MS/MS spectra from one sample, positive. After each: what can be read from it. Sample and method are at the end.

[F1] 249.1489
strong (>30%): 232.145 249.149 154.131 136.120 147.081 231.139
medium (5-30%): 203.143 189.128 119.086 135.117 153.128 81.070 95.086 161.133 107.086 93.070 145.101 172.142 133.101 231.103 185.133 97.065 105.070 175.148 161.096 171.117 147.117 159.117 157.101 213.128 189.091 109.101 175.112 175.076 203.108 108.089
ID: C15H21O3+; most likely C15H20O3 as [M+H]+. No structure assigned. Confidence 0.95. Observed at 456 s.
Peak formulas, by exact mass: m/z 81.070 C6H9+; m/z 93.070 C7H9+; m/z 95.086 C7H11+; m/z 97.065 C6H9O+; m/z 105.070 C8H9+; m/z 107.086 C8H11+; m/z 109.101 C8H13+; m/z 119.086 C9H11+; m/z 135.117 C10H15+; m/z 145.101 C11H13+; m/z 147.081 C10H11O+; m/z 147.117 C11H15+; m/z 153.128 C10H17O+ loss of C5H4O2; m/z 157.101 C12H13+ loss of C3H8O3; m/z 159.117 C12H15+ loss of C3H6O3; m/z 161.096 C11H13O+ loss of C4H8O2; m/z 161.133 C12H17+ loss of C3H4O3; m/z 171.117 C13H15+ loss of C2H6O3; m/z 175.076 C11H11O2+ loss of C4H10O; m/z 175.112 C12H15O+ loss of C3H6O2; m/z 175.148 C13H19+ loss of C2H2O3; m/z 185.133 C14H17+ loss of CH2O2 + H2O; m/z 189.091 C12H13O2+ loss of C3H8O; m/z 189.128 C13H17O+ loss of C2H4O2; m/z 203.108 C13H15O2+ loss of C2H6O; m/z 203.143 C14H19O+ loss of CH2O2; m/z 213.128 C15H17O+ loss of 2 H2O; m/z 231.139 C15H19O2+ loss of H2O; m/z 232.145 C15H20O2+•; m/z 249.149 C15H21O3+ precursor

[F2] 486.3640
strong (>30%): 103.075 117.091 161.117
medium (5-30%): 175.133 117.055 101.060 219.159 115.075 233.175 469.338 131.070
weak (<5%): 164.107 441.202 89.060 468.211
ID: C23H52NO9+; most likely C23H48O9 as [M+NH4]+. No structure assigned. Confidence 0.98. Observed at 426 s.
Peak formulas, by exact mass: m/z 101.060 C5H9O2+; m/z 103.075 C5H11O2+; m/z 115.075 C6H11O2+; m/z 117.055 C5H9O3+; m/z 117.091 C6H13O2+; m/z 131.070 C6H11O3+; m/z 161.117 C8H17O3+; m/z 175.133 C9H19O3+; m/z 219.159 C11H23O4+; m/z 233.175 C12H25O4+; m/z 469.338 C23H49O9+ loss of NH3

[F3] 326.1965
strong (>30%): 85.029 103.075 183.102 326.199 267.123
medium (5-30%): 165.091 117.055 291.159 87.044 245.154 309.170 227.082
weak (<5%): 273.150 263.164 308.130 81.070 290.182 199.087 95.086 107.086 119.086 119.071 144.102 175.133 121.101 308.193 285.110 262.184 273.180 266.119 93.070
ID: Lipid: CAR 10:3;O (C17H27NO5, [M+H]+). Observed at 444 s.
Peak formulas, by exact mass: m/z 81.070 C6H9+; m/z 85.029 C4H5O2+; m/z 87.044 C4H7O2+; m/z 103.075 C5H11O2+; m/z 117.055 C5H9O3+; m/z 165.091 C10H13O2+; m/z 183.102 C10H15O3+; m/z 245.154 C16H21O2+ loss of CH7NO3; m/z 263.164 C16H23O3+ loss of CH5NO2; m/z 267.123 C14H19O5+ loss of C3H9N; m/z 291.159 C17H23O4+ loss of H2O + NH3; m/z 309.170 C17H25O5+ loss of NH3; m/z 326.199 C17H28NO5+ precursor

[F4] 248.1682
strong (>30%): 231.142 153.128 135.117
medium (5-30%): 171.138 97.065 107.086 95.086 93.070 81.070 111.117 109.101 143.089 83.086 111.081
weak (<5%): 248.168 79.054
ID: Best ion formula, uncertain: C12H26NO2S+. Confidence 0.80. Observed at 453 s.
Peak formulas, by exact mass: m/z 81.070 C6H9+; m/z 83.086 C6H11+; m/z 93.070 C7H9+; m/z 95.086 C7H11+; m/z 97.065 C6H9O+; m/z 107.086 C8H11+; m/z 109.101 C8H13+; m/z 111.081 C7H11O+; m/z 111.117 C8H15+; m/z 135.117 C10H15+; m/z 143.089 C8H15S+; m/z 153.128 C10H17O+ loss of C2H9NOS; m/z 171.138 C10H19O2+ loss of C2H7NS; m/z 231.142 C12H23O2S+ loss of NH3; m/z 248.168 C12H26NO2S+ precursor

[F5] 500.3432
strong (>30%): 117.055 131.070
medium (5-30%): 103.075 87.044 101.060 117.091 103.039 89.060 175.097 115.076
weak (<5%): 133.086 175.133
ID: C23H50NO10+; most likely C23H46O10 as [M+NH4]+. No structure assigned. Confidence 0.94. Observed at 434 s.
Peak formulas, by exact mass: m/z 87.044 C4H7O2+; m/z 89.060 C4H9O2+; m/z 101.060 C5H9O2+; m/z 103.039 C4H7O3+; m/z 103.075 C5H11O2+; m/z 115.076 C6H11O2+; m/z 117.055 C5H9O3+; m/z 117.091 C6H13O2+; m/z 131.070 C6H11O3+; m/z 175.097 C8H15O4+

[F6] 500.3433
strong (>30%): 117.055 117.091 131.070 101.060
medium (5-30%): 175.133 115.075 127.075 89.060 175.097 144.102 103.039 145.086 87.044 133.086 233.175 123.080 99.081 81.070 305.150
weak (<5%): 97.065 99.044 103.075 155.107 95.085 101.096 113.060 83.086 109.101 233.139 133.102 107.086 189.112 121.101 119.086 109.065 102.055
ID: C23H50NO10+; most likely C23H46O10 as [M+NH4]+. No structure assigned. Confidence 0.93. Observed at 447 s.
Peak formulas, by exact mass: m/z 81.070 C6H9+; m/z 87.044 C4H7O2+; m/z 89.060 C4H9O2+; m/z 95.085 C7H11+; m/z 97.065 C6H9O+; m/z 99.044 C5H7O2+; m/z 99.081 C6H11O+; m/z 101.060 C5H9O2+; m/z 101.096 C6H13O+; m/z 103.039 C4H7O3+; m/z 103.075 C5H11O2+; m/z 113.060 C6H9O2+; m/z 115.075 C6H11O2+; m/z 117.055 C5H9O3+; m/z 117.091 C6H13O2+; m/z 123.080 C8H11O+; m/z 127.075 C7H11O2+; m/z 131.070 C6H11O3+; m/z 145.086 C7H13O3+; m/z 155.107 C9H15O2+; m/z 175.097 C8H15O4+; m/z 175.133 C9H19O3+; m/z 233.175 C12H25O4+

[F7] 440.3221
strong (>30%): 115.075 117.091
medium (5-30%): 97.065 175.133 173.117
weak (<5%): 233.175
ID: C21H46NO8+; most likely C21H42O8 as [M+NH4]+. No structure assigned. Likely class: Organooxygen compounds. Confidence 0.99. Observed at 434 s.
Structure candidates for C21H42O8 [M+NH4]+, most likely first: CC(O)COC(C)COC(C)COC(C)COC(C)COC(C)COCC1CO1 (in silico) 0.13; not listed 0.87
Peak formulas, by exact mass: m/z 97.065 C6H9O+; m/z 115.075 C6H11O2+; m/z 117.091 C6H13O2+; m/z 173.117 C9H17O3+; m/z 175.133 C9H19O3+

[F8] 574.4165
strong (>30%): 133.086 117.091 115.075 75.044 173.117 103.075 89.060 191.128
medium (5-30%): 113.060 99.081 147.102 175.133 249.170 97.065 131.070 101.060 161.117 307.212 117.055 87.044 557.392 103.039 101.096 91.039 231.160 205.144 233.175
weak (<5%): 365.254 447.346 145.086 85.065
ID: C27H60NO11+; most likely C27H56O11 as [M+NH4]+. No structure assigned. Confidence 0.96. Observed at 429 s.
Peak formulas, by exact mass: m/z 75.044 C3H7O2+; m/z 87.044 C4H7O2+; m/z 89.060 C4H9O2+; m/z 91.039 C3H7O3+; m/z 97.065 C6H9O+; m/z 99.081 C6H11O+; m/z 101.060 C5H9O2+; m/z 101.096 C6H13O+; m/z 103.039 C4H7O3+; m/z 103.075 C5H11O2+; m/z 113.060 C6H9O2+; m/z 115.075 C6H11O2+; m/z 117.055 C5H9O3+; m/z 117.091 C6H13O2+; m/z 131.070 C6H11O3+; m/z 145.086 C7H13O3+; m/z 147.102 C7H15O3+; m/z 161.117 C8H17O3+; m/z 173.117 C9H17O3+; m/z 175.133 C9H19O3+; m/z 191.128 C9H19O4+; m/z 205.144 C10H21O4+; m/z 231.160 C12H23O4+; m/z 233.175 C12H25O4+; m/z 249.170 C12H25O5+; m/z 307.212 C15H31O6+

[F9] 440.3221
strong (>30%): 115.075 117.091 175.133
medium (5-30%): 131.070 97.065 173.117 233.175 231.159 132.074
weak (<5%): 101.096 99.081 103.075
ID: C21H46NO8+; most likely C21H42O8 as [M+NH4]+. No structure assigned. Likely class: Organooxygen compounds. Confidence 0.97. Observed at 429 s.
Structure candidates for C21H42O8 [M+NH4]+, most likely first: CC(O)COC(C)COC(C)COC(C)COC(C)COC(C)COCC1CO1 (in silico) 0.13; not listed 0.87
Peak formulas, by exact mass: m/z 97.065 C6H9O+; m/z 99.081 C6H11O+; m/z 101.096 C6H13O+; m/z 115.075 C6H11O2+; m/z 117.091 C6H13O2+; m/z 131.070 C6H11O3+; m/z 173.117 C9H17O3+; m/z 175.133 C9H19O3+; m/z 231.159 C12H23O4+; m/z 233.175 C12H25O4+

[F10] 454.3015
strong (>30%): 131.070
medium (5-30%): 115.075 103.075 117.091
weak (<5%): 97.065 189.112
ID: Best ion formula, uncertain: C21H44NO9+. Confidence 0.66. Observed at 436 s.
Peak formulas, by exact mass: m/z 97.065 C6H9O+; m/z 103.075 C5H11O2+; m/z 115.075 C6H11O2+; m/z 117.091 C6H13O2+; m/z 131.070 C6H11O3+; m/z 189.112 C9H17O4+

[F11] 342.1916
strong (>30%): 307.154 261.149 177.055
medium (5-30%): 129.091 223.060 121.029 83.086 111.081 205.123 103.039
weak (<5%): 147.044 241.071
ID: C17H28NO6+; most likely C17H24O6 as [M+NH4]+. No structure assigned. Confidence 0.99. Observed at 453 s.
Peak formulas, by exact mass: m/z 83.086 C6H11+; m/z 103.039 C4H7O3+; m/z 111.081 C7H11O+; m/z 121.029 C7H5O2+; m/z 129.091 C7H13O2+; m/z 177.055 C10H9O3+; m/z 205.123 C13H17O2+; m/z 261.149 C16H21O3+ loss of CH7NO3; m/z 307.154 C17H23O5+ loss of H2O + NH3

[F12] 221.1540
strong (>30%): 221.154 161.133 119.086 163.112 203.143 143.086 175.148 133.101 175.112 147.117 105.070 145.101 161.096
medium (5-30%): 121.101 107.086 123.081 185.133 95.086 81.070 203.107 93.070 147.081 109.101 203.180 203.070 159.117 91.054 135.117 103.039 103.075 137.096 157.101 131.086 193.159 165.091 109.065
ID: Composition C14H21O2+; not identified further. Confidence 1.00. Observed at 455 s.
Peak formulas, by exact mass: m/z 81.070 C6H9+; m/z 91.054 C7H7+; m/z 93.070 C7H9+; m/z 95.086 C7H11+; m/z 103.075 C5H11O2+; m/z 105.070 C8H9+; m/z 107.086 C8H11+; m/z 109.065 C7H9O+; m/z 109.101 C8H13+; m/z 119.086 C9H11+; m/z 121.101 C9H13+; m/z 123.081 C8H11O+ loss of C6H10O; m/z 131.086 C10H11+ loss of C4H10O2; m/z 135.117 C10H15+ loss of C4H6O2; m/z 137.096 C9H13O+ loss of C5H8O; m/z 143.086 C11H11+ loss of C3H10O2; m/z 145.101 C11H13+ loss of C3H8O2; m/z 147.081 C10H11O+ loss of C4H10O; m/z 147.117 C11H15+ loss of C3H6O2; m/z 157.101 C12H13+ loss of C2H8O2; m/z 159.117 C12H15+ loss of C2H6O2; m/z 161.096 C11H13O+ loss of C3H8O; m/z 161.133 C12H17+ loss of C2H4O2; m/z 163.112 C11H15O+ loss of C3H6O; m/z 165.091 C10H13O2+ loss of C4H8; m/z 175.112 C12H15O+ loss of C2H6O; m/z 175.148 C13H19+ loss of CH2O2; m/z 185.133 C14H17+ loss of 2 H2O; m/z 193.159 C13H21O+ loss of CO; m/z 203.143 C14H19O+ loss of H2O; m/z 221.154 C14H21O2+ precursor

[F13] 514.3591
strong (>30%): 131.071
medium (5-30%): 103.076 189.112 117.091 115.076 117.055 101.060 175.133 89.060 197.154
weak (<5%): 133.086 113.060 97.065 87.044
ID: C24H52NO10+; most likely C24H48O10 as [M+NH4]+. No structure assigned. Likely class: Organooxygen compounds. Confidence 0.94. Observed at 457 s.
Structure candidates for C24H48O10 [M+NH4]+, most likely first: CC(O)COC(C)COC(C)COC(C)COC(C)COC(C)COC(C)COC(C)C(=O)O (in silico) 0.13; CC(O)COC(C)COC(C)COC(C)COC(C)COC(C)COC(C)COCCC(=O)O 0.10; CC(O)COC(C)COC(C)COC(C)C(=O)OC(C)COC(C)COC(C)COC(C)CO 0.04; not listed 0.73
Peak formulas, by exact mass: m/z 89.060 C4H9O2+; m/z 101.060 C5H9O2+; m/z 103.076 C5H11O2+; m/z 113.060 C6H9O2+; m/z 115.076 C6H11O2+; m/z 117.055 C5H9O3+; m/z 117.091 C6H13O2+; m/z 131.071 C6H11O3+; m/z 175.133 C9H19O3+; m/z 189.112 C9H17O4+; m/z 197.154 C12H21O2+

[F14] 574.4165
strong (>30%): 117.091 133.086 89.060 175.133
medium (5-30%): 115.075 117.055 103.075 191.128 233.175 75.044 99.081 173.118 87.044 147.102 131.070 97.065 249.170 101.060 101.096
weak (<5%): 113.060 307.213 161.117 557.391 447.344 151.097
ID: C27H60NO11+; most likely C27H56O11 as [M+NH4]+. No structure assigned. Confidence 0.97. Observed at 436 s.
Structure candidates for C27H56O11 [M+NH4]+, most likely first: CC(CO)OCC(C)OCC(C)OCC(C)OCC(C)OCC(C)OCC(C)OCCOCCOCCO (in silico) 0.10; not listed 0.90
Peak formulas, by exact mass: m/z 75.044 C3H7O2+; m/z 87.044 C4H7O2+; m/z 89.060 C4H9O2+; m/z 97.065 C6H9O+; m/z 99.081 C6H11O+; m/z 101.060 C5H9O2+; m/z 101.096 C6H13O+; m/z 103.075 C5H11O2+; m/z 113.060 C6H9O2+; m/z 115.075 C6H11O2+; m/z 117.055 C5H9O3+; m/z 117.091 C6H13O2+; m/z 131.070 C6H11O3+; m/z 147.102 C7H15O3+; m/z 173.118 C9H17O3+; m/z 175.133 C9H19O3+; m/z 191.128 C9H19O4+; m/z 233.175 C12H25O4+; m/z 249.170 C12H25O5+

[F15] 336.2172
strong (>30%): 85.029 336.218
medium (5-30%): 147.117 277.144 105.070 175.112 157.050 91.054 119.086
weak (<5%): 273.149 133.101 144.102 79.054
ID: Composition C19H30NO4+; not identified further. Likely class: Fatty Acyls. Confidence 1.00. Observed at 447 s.
Peak formulas, by exact mass: m/z 85.029 C4H5O2+; m/z 91.054 C7H7+; m/z 105.070 C8H9+; m/z 119.086 C9H11+; m/z 147.117 C11H15+; m/z 157.050 C7H9O4+; m/z 175.112 C12H15O+; m/z 273.149 C17H21O3+ loss of C2H9NO; m/z 277.144 C16H21O4+ loss of C3H9N; m/z 336.218 C19H30NO4+ precursor

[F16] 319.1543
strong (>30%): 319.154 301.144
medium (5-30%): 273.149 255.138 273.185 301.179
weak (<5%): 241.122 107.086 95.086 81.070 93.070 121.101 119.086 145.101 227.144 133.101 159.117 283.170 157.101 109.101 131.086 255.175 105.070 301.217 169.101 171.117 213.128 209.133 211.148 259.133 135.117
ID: Composition C18H23O5+; not identified further. Confidence 1.00. Observed at 435 s.
Peak formulas, by exact mass: m/z 81.070 C6H9+; m/z 93.070 C7H9+; m/z 95.086 C7H11+; m/z 107.086 C8H11+; m/z 119.086 C9H11+; m/z 121.101 C9H13+; m/z 145.101 C11H13+; m/z 227.144 C16H19O+ loss of C2H4O4; m/z 241.122 C16H17O2+ loss of C2H6O3; m/z 255.138 C17H19O2+ loss of CH2O2 + H2O; m/z 273.149 C17H21O3+ loss of CH2O2; m/z 301.144 C18H21O4+ loss of H2O; m/z 319.154 C18H23O5+ precursor

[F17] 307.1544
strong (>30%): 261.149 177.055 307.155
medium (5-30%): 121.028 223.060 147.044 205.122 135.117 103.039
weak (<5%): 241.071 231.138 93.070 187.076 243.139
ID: Composition C17H23O5+; not identified further. Confidence 0.99. Observed at 453 s.
Peak formulas, by exact mass: m/z 103.039 C4H7O3+; m/z 121.028 C7H5O2+; m/z 135.117 C10H15+; m/z 147.044 C9H7O2+; m/z 177.055 C10H9O3+; m/z 205.122 C13H17O2+; m/z 223.060 C11H11O5+ loss of C6H12; m/z 261.149 C16H21O3+ loss of CH2O2; m/z 307.155 C17H23O5+ precursor

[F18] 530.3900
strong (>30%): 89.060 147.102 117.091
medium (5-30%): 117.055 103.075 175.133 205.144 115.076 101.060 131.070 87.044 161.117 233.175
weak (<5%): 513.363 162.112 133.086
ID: C25H56NO10+; most likely C25H52O10 as [M+NH4]+. No structure assigned. Likely class: Organooxygen compounds. Confidence 0.94. Observed at 431 s.
Peak formulas, by exact mass: m/z 87.044 C4H7O2+; m/z 89.060 C4H9O2+; m/z 101.060 C5H9O2+; m/z 103.075 C5H11O2+; m/z 115.076 C6H11O2+; m/z 117.055 C5H9O3+; m/z 117.091 C6H13O2+; m/z 131.070 C6H11O3+; m/z 147.102 C7H15O3+; m/z 161.117 C8H17O3+; m/z 175.133 C9H19O3+; m/z 205.144 C10H21O4+; m/z 233.175 C12H25O4+

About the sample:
Source given for the study: environmental samples
Acquired on: Q Exactive
Preparation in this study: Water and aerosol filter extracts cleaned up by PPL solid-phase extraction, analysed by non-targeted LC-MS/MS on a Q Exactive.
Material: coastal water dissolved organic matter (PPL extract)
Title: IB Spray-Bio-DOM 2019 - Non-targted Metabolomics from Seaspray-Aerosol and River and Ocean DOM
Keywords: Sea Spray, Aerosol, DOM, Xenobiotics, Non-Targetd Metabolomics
